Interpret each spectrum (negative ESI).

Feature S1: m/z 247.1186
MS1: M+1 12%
strong (>30%): 72.9928 [C2HO3-] 75.0085 [C2H3O3-] 96.9600 171.1025 [C9H15O3- loss of C2H4O3]
medium (5-30%): 59.0134 [C2H3O2-] 71.0135 [C3H3O2-] 79.9571 80.9650 84.0453 98.9558 116.0352 185.1185 [C10H17O3- loss of CH2O3] 201.1134 [C10H17O4- loss of CH2O2] 247.1184 [precursor]
weak (<5%): 70.0296 72.0087 81.9529 85.0295 88.0402 97.9592 98.9641 99.0086 114.0560 127.1131 130.0872 160.0408 172.1057
Call: Ion formula C11H19O6-; adduct and structure open. Estimated probability 1.00. Eluted at 10.8 min. Energy setting: 77.

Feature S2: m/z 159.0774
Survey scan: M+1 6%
strong (>30%): 88.0403 [C3H6NO2- loss of C3H5NO] 115.0876 [C5H11N2O- loss of CO2] 128.0352 [C5H6NO3- loss of CH5N] 159.0773 [precursor]
medium (5-30%): 70.0295 [C3H4NO- loss of C3H7NO2] 71.0135 [C3H3O2- loss of C3H8N2O] 72.0088 [C2H2NO2- loss of C4H9NO] 72.0450 [C3H6NO- loss of C3H5NO2] 79.9570 82.0296 [C4H4NO- loss of C2H7NO2] 85.0294 [C4H5O2- loss of C2H6N2O] 86.0246 [C3H4NO2- loss of C3H7NO] 87.0563 [C3H7N2O- loss of C3H4O2] 96.0454 [C5H6NO- loss of CH5NO2] 98.0246 [C4H4NO2- loss of C2H7NO] 98.0611 [C5H8NO- loss of CH3NO2] 114.0561 [C5H8NO2- loss of CH3NO] 116.0716 [C5H10NO2- loss of HNCO] 126.0196 132.0454
weak (<5%): 57.0341 [C3H5O-] 58.0293 69.0341 80.9649 81.0344 89.0436 97.0293 97.0488 99.0564 110.0245 112.0401 112.0768 116.0911 129.0387 131.0375 142.0510 [C6H8NO3- loss of NH3]
Call: Ion C6H11N2O3-, likely [M-H]- of C6H12N2O3; structure open. Estimated probability 0.98. Eluted at 10.8 min. Energy setting: 77.
Structure candidates for C6H12N2O3 [M-H]-, most likely first: alanyl-L-alanine, CC(N)C(=O)NC(C)C(=O)O: 0.18; N5-methylglutamine, CNC(=O)CCC(N)C(=O)O: 0.07; other: 0.75

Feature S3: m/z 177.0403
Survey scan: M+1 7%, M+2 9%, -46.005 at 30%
strong (>30%): 72.9928 [C2HO3-] 85.0294 [C4H5O2- loss of C2H4O4]
medium (5-30%): 59.0134 [C2H3O2-] 71.0136 [C3H3O2-] 73.0292 [C3H5O2-] 75.0085 [C2H3O3-] 79.9572
weak (<5%): 57.0341 69.0343 73.9962 80.9650 86.0246 87.0086 [C3H3O3- loss of C3H6O3] 97.0296 100.0403 103.0036 109.0293 114.0560 116.0350 117.0193 119.0501 147.0296 177.0403 [precursor]
Call: Ion formula C6H9O6-; adduct and structure open. Estimated probability 1.00. Eluted at 10.7 min. Energy setting: 77.

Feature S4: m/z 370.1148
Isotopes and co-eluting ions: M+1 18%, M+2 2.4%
strong (>30%): 73.0292 [C3H5O2-] 145.0505 [C6H9O4-] 162.0560 [C9H8NO2-] 163.0611 [C6H11O5-]
medium (5-30%): 71.0136 [C3H3O2-] 80.9651 81.0344 [C5H5O-] 83.0137 [C4H3O2-] 83.0501 [C5H7O-] 99.0451 [C5H7O2-] 164.0641 206.0457 [C10H8NO4-] 243.1710
weak (<5%): 59.0134 72.9928 74.0326 79.9572 85.0294 87.0086 87.0451 88.0403 92.0667 100.0767 101.0243 108.0455 109.0295 114.0561 [C5H8NO2-] 118.0297 120.0123 121.0404 124.0403 134.0610 146.0538 147.0329 160.0402 [C9H6NO2-] 188.0350
Call: Level 4: C16H21NO9 | [M-H]-. Eluted at 10.8 min. Energy setting: 77.

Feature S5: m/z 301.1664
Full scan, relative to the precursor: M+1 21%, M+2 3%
strong (>30%): 73.0293 [C3H5O2-] 97.0658 [C6H9O-] 127.1128 [C8H15O-] 141.0921 [C8H13O2-] 171.1026 [C9H15O3-] 221.1546 [C14H21O2- loss of CH4O4] 283.1550 [C15H23O5- loss of H2O] 301.1657 [precursor]
medium (5-30%): 59.0135 [C2H3O2-] 71.0136 [C3H3O2-] 71.0499 [C4H7O-] 74.0246 79.9572 80.9650 85.0293 [C4H5O2-] 87.0087 [C3H3O3-] 89.0244 [C3H5O3-] 94.9807 95.0503 [C6H7O-] 98.0692 109.0293 [C6H5O2-] 111.0451 [C6H7O2-] 123.0451 [C7H7O2-] 123.0816 [C8H11O-] 127.0399 [C6H7O3-] 139.0404 [C7H7O3-] 142.0950 151.0401 [C8H7O3-] 153.0920 [C9H13O2-] 185.0818 [C9H13O4-] 197.1181 [C11H17O3-] 209.1184 [C12H17O3- loss of C3H8O3] 222.1577 239.1651 [C14H23O3- loss of CH2O3] 265.1448 [C15H21O4- loss of 2 H2O] 284.1590
Call: Ion C15H25O6-, likely [M-H]- of C15H26O6; structure open. Estimated probability 0.97. Eluted at 10.7 min. Energy setting: 77.

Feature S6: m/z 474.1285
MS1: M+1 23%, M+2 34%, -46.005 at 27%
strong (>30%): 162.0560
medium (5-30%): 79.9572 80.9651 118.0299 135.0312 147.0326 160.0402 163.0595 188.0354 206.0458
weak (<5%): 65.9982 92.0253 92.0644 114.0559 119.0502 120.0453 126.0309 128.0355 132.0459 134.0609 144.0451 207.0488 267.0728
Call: Unassigned. Eluted at 10.8 min. Energy setting: 77.

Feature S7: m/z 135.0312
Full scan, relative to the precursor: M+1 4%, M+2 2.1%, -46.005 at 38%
strong (>30%): 92.0253 [C4H2N3- loss of HNCO] 135.0311 [precursor]
medium (5-30%): 65.0142 [C3HN2- loss of C2H2N2O] 66.0094 73.0292
weak (<5%): 87.0450 93.0286 133.0155
Call: Ion formula C5H3N4O-; adduct and structure open. Estimated probability 1.00. Eluted at 10.8 min. Energy setting: 77.

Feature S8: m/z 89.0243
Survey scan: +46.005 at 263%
strong (>30%): 59.0135 [C2H3O2- loss of CH2O] 89.0243 [precursor]
medium (5-30%): 71.0135 [C3H3O2- loss of H2O] 72.9929 [C2HO3- loss of CH4]
weak (<5%): 53.9216 58.0054 66.0863 74.9088
Call: Ion formula C3H5O3-; adduct and structure open. Class: Organooxygen compounds. Estimated probability 1.00. Eluted at 10.8 min. Energy setting: 77.

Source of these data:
Source given for the study: Mus musculus
Acquired on: Thermo Q Exactive Orbitrap
Sample: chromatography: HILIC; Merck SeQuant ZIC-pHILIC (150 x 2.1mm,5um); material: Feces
Data set: Human to mouse microbiota transfer model demonstrates disease-modifying effects of the short-chain fatty acid biotherapy modified microbiota
